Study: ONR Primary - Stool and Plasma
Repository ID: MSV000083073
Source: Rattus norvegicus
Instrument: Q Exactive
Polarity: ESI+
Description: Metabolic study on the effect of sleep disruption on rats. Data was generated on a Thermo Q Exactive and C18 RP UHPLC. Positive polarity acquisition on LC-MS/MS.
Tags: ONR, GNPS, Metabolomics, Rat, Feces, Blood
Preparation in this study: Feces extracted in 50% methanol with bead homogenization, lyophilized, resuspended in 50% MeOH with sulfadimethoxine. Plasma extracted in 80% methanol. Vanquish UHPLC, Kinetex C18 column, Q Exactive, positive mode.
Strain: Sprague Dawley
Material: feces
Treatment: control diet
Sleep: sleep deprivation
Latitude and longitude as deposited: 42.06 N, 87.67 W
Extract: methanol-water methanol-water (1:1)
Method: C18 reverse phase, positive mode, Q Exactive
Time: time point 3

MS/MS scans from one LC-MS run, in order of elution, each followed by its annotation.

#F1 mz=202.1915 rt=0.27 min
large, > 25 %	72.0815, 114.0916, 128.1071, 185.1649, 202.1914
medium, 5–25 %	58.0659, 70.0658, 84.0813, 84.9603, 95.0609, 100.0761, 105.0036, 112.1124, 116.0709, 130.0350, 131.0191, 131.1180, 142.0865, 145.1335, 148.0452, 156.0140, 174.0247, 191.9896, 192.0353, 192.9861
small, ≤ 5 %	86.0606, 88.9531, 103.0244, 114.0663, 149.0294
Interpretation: C10H24N3O+; most likely C10H23N3O as [M+H]+. No structure assigned. Confidence 0.95.
Possible structures for C10H23N3O [M+H]+ (probability): 19% N-[4-(4-aminobutylamino)butyl]acetamide, CC(=O)NCCCCNCCCCN | 9% N-[3-(4-aminobutylamino)propyl]propanamide, CCC(=O)NCCCNCCCCN (in silico) | 72% not listed

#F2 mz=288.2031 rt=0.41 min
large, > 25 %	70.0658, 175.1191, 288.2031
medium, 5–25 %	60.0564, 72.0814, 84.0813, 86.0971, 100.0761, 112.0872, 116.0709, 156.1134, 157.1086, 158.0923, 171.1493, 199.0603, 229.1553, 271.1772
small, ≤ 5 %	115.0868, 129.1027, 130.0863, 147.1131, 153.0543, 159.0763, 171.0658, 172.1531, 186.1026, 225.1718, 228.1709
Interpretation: Level 3: C12H25N5O3 | [M+H]+ | 2-(2-amino-5-carbamimidamidopentanamido)-3-methylpentanoic acid or isomer | CCC(C)C(NC(=O)C(N)CCCN=C(N)N)C(=O)O The spectrum does not separate it from isoleucylarginine (CCC(C)C(N)C(=O)NC(CCCN=C(N)N)C(=O)O). Belongs to Carboxylic acids and derivatives.

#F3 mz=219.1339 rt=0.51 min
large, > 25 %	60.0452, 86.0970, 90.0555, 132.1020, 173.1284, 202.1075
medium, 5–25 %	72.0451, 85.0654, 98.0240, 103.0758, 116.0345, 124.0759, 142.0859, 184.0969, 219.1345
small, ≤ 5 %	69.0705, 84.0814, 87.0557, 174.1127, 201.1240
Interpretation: C9H19N2O4+; most likely C9H18N2O4 as [M+H]+. No structure assigned. Likely class: Carboxylic acids and derivatives. Confidence 0.95.
Possible structures for C9H18N2O4 [M+H]+ (probability): 47% Pantothenamide, CC(C)(CO)C(O)C(=O)NCCC(N)=O | 4% CC(C)(CN)C(O)C(=O)NCCC(=O)O | 49% not listed

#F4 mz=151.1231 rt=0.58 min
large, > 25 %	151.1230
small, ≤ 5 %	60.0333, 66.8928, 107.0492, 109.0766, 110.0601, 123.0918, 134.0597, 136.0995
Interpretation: Ion formula C9H15N2+; adduct and structure open. Confidence 0.98.

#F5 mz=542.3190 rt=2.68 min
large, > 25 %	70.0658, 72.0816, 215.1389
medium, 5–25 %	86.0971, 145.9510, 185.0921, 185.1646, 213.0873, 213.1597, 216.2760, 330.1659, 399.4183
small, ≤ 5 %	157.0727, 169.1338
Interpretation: C25H44N5O8+; most likely C25H43N5O8 as [M+H]+. No structure assigned. Likely class: Polypeptides. Confidence 0.98.
Possible structures for C25H43N5O8 [M+H]+ (probability): 6% CCC(C)C(NC(=O)C(N)C(C)C)C(=O)NC(CC(=O)O)C(=O)N1CCCC1C(=O)NC(C(=O)O)C(C)C (in silico) | 4% CC(C)CC(NC(=O)C(N)C(C)C)C(=O)NC(CC(=O)O)C(=O)N1CCCC1C(=O)NC(C(=O)O)C(C)C (in silico) | 90% not listed

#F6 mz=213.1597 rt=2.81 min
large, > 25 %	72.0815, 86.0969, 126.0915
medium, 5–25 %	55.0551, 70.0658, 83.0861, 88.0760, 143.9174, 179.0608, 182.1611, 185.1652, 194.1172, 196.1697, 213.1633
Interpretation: Ion formula C11H21N2O2+; adduct and structure open. Confidence 1.00.

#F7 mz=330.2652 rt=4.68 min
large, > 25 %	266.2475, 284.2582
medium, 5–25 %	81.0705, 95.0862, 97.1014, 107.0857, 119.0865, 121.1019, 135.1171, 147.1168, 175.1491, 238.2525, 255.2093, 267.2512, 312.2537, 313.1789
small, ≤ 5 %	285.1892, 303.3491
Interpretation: Ion formula probably C18H36NO4+. Confidence 0.61.
Possible structures for C18H35NO4 [M+H]+ (probability): 44% 2-aminooctadecanedioic acid, NC(CCCCCCCCCCCCCCCC(=O)O)C(=O)O | 3% CCCCCCCCCCCCNC(CCCC(=O)O)C(=O)O | 53% not listed

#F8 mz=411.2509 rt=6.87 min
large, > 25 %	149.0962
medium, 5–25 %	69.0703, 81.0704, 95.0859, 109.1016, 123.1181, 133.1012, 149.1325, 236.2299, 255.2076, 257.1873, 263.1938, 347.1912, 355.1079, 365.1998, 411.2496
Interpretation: Ion formula C24H36NaO4+; adduct and structure open. This ion alone may not settle the call. Confidence 0.93.
